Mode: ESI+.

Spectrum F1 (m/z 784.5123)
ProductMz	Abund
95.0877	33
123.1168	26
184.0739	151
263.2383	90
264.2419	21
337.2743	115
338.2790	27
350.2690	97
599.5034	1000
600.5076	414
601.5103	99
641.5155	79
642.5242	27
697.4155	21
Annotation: Level 3: PS 36:4 | C42H74NO10P | [M+H]+. Retention 8.4 min.
Fragment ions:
641.5155 = C41H69O5+
599.5034 = C39H67O4+
350.2690 = C21H36NO3+
337.2743 = C21H37O3+
263.2383 = C18H31O+

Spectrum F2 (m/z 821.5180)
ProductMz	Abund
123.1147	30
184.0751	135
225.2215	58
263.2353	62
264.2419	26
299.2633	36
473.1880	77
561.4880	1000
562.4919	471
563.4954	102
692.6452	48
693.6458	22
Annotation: [M+H]+ of PI 33:2, C42H77O13P. Retention 8.5 min.
Fragment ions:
561.4880 = C36H65O4+
225.2215 = C15H29O+
184.0751 = C9H12O4+•

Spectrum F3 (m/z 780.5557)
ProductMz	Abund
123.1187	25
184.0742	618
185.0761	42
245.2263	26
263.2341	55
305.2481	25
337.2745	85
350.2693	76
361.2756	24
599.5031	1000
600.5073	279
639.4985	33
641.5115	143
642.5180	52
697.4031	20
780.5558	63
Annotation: Level 3: PC 36:5 | C44H78NO8P | [M+H]+. Sum composition; the individual chains are not resolved. Retention 8.5 min.
Fragment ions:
780.5558 = precursor
599.5031 = C39H67O4+
350.2693 = C21H36NO3+
337.2745 = C21H37O3+
184.0742 = C5H15NO4P+

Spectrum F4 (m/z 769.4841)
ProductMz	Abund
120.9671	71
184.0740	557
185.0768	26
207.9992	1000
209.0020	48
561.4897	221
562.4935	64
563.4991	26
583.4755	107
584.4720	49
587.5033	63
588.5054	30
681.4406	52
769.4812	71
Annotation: No annotation. Retention 8.5 min.

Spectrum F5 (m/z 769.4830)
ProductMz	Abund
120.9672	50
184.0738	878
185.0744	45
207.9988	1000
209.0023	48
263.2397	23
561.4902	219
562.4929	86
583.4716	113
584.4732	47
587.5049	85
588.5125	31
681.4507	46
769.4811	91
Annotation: Unassigned. Retention 8.5 min.

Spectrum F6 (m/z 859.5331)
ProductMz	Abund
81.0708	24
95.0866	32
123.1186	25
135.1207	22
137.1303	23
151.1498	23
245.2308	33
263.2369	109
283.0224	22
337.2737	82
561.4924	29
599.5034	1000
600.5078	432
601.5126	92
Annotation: Likely formula C45H79O13P ([M+H]+, ion C45H80O13P+). Class: Glycerophospholipids. Retention 8.6 min.
Fragment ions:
599.5034 = C39H67O4+
337.2737 = C21H37O3+
263.2369 = C18H31O+

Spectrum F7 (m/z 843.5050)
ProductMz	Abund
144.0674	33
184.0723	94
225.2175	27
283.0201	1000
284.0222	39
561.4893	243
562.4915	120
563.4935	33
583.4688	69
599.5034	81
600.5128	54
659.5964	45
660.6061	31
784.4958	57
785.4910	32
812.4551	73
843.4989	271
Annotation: Likely formula C42H77O13P ([M+Na]+, ion C42H77NaO13P+). Class: Glycerophospholipids. Retention 8.6 min.
Fragment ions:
843.4989 = precursor
283.0201 = C6H13NaO9P+

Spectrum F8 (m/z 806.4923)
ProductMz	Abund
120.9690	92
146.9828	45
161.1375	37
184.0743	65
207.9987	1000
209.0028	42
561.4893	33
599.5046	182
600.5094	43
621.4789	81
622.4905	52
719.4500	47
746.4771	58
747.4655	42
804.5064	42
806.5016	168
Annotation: Likely formula C42H74NO10P ([M+Na]+, ion C42H74NNaO10P+). Class: Glycerophospholipids. Retention 8.7 min.
Fragment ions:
806.5016 = precursor
207.9987 = C3H8NNaO6P+
146.9828 = C2H5NaO4P+
120.9690 = C2H2O4P+

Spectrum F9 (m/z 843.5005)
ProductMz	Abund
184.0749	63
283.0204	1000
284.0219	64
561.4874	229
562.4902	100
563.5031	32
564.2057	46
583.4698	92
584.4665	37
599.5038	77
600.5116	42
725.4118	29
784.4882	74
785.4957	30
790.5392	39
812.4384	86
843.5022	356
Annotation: Likely formula C42H77O13P ([M+Na]+, ion C42H77NaO13P+). Class: Glycerophospholipids. Retention 8.7 min.

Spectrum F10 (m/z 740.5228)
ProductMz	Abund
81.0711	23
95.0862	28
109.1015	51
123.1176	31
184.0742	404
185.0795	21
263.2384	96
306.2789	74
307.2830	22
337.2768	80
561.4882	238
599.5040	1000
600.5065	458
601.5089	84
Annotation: Ion formula C41H75NO8P+; adduct and structure open. Class: Glycerophospholipids. Retention 8.7 min.
Fragment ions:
599.5040 = C39H67O4+
561.4882 = C36H65O4+
337.2768 = C21H37O3+
306.2789 = C20H36NO+
263.2384 = C18H31O+
184.0742 = C5H15NO4P+
109.1015 = C8H13+

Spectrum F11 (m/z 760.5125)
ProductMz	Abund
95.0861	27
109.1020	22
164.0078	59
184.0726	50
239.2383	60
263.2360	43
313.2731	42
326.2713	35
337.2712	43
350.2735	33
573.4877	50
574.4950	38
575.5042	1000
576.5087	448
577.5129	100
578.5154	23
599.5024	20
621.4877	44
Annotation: Fragments are those of a phosphatidylserine. Mass fits PS 34:2, C40H74NO10P, as [M+H]+. Retention 8.7 min.
Fragment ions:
621.4877 = C34H70O7P+
575.5042 = C37H67O4+
573.4877 = C37H65O4+
313.2731 = C19H37O3+
263.2360 = C18H31O+
239.2383 = C16H31O+

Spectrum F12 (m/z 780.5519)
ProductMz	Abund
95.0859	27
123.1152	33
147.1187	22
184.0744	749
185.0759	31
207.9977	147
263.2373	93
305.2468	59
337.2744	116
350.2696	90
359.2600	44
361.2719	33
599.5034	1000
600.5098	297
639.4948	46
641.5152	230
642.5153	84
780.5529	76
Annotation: Fragments are those of a phosphatidylcholine. Mass fits PC 36:5, C44H78NO8P, as [M+H]+. Retention 8.7 min.
Fragment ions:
780.5529 = precursor
599.5034 = C39H67O4+
359.2600 = C23H35O3+
350.2696 = C21H36NO3+
337.2744 = C21H37O3+
305.2468 = C20H33O2+
263.2373 = C18H31O+
184.0744 = C5H15NO4P+

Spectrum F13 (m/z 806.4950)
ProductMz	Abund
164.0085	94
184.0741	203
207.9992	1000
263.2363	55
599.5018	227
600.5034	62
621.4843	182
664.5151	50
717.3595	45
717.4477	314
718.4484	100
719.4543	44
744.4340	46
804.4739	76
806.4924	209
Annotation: Likely formula C42H74NO10P ([M+Na]+, ion C42H74NNaO10P+). Class: Glycerophospholipids. Retention 8.7 min.
Fragment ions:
806.4924 = precursor
207.9992 = C3H8NNaO6P+
164.0085 = C2H8NNaO4P+

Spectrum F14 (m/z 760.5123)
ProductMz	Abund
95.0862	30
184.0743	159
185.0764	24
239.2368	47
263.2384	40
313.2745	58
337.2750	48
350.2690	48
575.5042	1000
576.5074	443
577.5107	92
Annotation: Level 3: PS 34:2 | C40H74NO10P | [M+H]+. Retention 8.8 min.
Fragment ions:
575.5042 = C37H67O4+
350.2690 = C21H36NO3+
337.2750 = C21H37O3+
313.2745 = C19H37O3+
263.2384 = C18H31O+
239.2368 = C16H31O+

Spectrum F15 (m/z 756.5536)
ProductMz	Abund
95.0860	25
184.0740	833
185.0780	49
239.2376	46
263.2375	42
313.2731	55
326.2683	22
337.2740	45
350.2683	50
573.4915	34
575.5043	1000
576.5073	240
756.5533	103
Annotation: PC 34:3, C42H78NO8P, [M+H]+; phosphatidylcholine by its class-specific fragments. Retention 8.8 min.
Fragment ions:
756.5533 = precursor
575.5043 = C37H67O4+
350.2683 = C21H36NO3+
337.2740 = C21H37O3+
313.2731 = C19H37O3+
263.2375 = C18H31O+
239.2376 = C16H31O+
184.0740 = C5H15NO4P+

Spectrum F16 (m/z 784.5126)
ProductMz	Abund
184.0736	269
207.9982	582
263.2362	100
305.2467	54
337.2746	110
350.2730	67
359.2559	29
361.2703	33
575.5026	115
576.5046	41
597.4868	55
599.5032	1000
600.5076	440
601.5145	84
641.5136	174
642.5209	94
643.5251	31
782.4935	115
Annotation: Lipid: PS 36:4 (C42H74NO10P, [M+H]+). Retention 8.8 min.
Fragment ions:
641.5136 = C41H69O5+
599.5032 = C39H67O4+
575.5026 = C37H67O4+
337.2746 = C21H37O3+
305.2467 = C20H33O2+
263.2362 = C18H31O+

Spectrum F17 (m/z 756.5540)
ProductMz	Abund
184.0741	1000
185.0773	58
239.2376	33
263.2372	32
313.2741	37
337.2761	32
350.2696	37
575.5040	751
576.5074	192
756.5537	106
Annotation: Fragments are those of a phosphatidylcholine. Mass fits PC 34:3, C42H78NO8P, as [M+H]+. Only the total of carbons and double bonds is known. Retention 8.8 min.
Fragment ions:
756.5537 = precursor
575.5040 = C37H67O4+
184.0741 = C5H15NO4P+

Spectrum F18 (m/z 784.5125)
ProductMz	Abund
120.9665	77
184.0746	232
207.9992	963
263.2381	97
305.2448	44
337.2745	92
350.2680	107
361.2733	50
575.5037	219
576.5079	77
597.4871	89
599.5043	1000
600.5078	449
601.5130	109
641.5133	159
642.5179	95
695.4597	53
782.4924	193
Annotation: PS 36:4, C42H74NO10P, [M+H]+; phosphatidylserine by its class-specific fragments. Retention 8.8 min.
Fragment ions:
641.5133 = C41H69O5+
599.5043 = C39H67O4+
575.5037 = C37H67O4+
361.2733 = C23H37O3+
337.2745 = C21H37O3+
263.2381 = C18H31O+

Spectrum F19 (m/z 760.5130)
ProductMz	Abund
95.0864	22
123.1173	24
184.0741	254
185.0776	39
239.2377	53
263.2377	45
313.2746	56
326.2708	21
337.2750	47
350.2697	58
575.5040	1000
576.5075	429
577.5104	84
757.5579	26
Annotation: Fragments are those of a phosphatidylserine. Mass fits PS 34:2, C40H74NO10P, as [M+H]+. Retention 8.8 min.
Fragment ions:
575.5040 = C37H67O4+
350.2697 = C21H36NO3+
337.2750 = C21H37O3+
313.2746 = C19H37O3+
263.2377 = C18H31O+
239.2377 = C16H31O+

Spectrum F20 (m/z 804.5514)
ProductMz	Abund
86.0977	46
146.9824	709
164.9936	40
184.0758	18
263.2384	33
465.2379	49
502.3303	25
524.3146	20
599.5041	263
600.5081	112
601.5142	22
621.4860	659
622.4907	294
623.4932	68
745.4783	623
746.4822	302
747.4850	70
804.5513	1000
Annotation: Ion formula C44H80NNaO8P+; adduct and structure open. Class: Glycerophospholipids. Retention 8.9 min.
Fragment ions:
804.5513 = precursor
745.4783 = C41H71NaO8P+
465.2379 = C23H39NaO6P+
263.2384 = C18H31O+
164.9936 = C2H7NaO5P+
146.9824 = C2H5NaO4P+
86.0977 = C5H12N+

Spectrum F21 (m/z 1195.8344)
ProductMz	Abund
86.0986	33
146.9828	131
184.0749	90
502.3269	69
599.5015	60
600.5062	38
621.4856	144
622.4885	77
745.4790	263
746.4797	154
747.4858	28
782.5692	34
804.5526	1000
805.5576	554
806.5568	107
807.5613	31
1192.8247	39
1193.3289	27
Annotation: No annotation. Retention 9.0 min.

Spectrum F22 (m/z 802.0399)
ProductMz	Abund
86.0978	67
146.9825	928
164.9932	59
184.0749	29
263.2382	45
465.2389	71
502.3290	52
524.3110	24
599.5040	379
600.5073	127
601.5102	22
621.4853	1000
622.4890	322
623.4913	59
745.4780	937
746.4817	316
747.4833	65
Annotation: No annotation. Retention 9.1 min.

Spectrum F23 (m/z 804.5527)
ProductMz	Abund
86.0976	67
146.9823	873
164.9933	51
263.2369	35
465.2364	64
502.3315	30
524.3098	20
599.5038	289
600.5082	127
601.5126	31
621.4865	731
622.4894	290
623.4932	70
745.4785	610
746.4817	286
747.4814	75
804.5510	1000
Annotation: Ion formula C44H80NNaO8P+; adduct and structure open. Class: Glycerophospholipids. Retention 9.4 min.
Fragment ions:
804.5510 = precursor
745.4785 = C41H71NaO8P+
164.9933 = C2H7NaO5P+
146.9823 = C2H5NaO4P+
86.0976 = C5H12N+

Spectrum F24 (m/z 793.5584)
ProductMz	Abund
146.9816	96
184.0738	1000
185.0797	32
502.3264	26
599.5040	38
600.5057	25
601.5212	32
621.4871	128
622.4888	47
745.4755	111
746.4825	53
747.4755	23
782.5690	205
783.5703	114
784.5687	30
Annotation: No annotation. Retention 9.5 min.

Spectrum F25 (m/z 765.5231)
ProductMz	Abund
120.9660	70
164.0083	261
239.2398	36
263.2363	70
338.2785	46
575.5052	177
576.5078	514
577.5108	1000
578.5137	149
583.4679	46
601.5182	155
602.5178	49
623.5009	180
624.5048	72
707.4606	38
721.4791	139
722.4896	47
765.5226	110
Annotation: Not annotated. Retention 9.5 min.

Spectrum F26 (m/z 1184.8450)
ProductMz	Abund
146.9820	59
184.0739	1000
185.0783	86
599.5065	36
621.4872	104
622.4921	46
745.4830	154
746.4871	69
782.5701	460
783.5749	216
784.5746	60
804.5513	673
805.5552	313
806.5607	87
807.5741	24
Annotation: Not annotated. Retention 9.5 min.

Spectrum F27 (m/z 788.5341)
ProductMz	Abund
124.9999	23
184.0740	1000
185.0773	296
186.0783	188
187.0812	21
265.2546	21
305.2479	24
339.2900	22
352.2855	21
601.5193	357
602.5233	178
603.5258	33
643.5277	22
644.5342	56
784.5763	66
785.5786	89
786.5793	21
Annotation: No confident match or formula. Retention 9.5 min.

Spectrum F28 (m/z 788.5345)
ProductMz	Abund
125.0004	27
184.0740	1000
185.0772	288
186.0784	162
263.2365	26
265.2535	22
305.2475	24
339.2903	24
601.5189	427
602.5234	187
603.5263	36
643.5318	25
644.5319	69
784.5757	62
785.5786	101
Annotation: Not annotated. Retention 9.5 min.

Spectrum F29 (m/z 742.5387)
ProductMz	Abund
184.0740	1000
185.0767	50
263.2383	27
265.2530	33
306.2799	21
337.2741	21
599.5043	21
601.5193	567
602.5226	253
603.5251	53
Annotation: Ion formula C41H77NO8P+; adduct and structure open. Class: Glycerophospholipids. Retention 9.7 min.
Fragment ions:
601.5193 = C39H69O4+
184.0740 = C5H15NO4P+

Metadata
Source given for the study: food metagenome
MS platform: maXis
Preparation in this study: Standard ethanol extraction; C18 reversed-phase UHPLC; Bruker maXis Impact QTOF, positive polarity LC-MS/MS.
Sample: method: C18 RP-UHPLC, positive mode, maXis Impact; extract: ethanol; material: taro root
Data set: GFOP - Food - Plate20 fruit/veg
MassIVE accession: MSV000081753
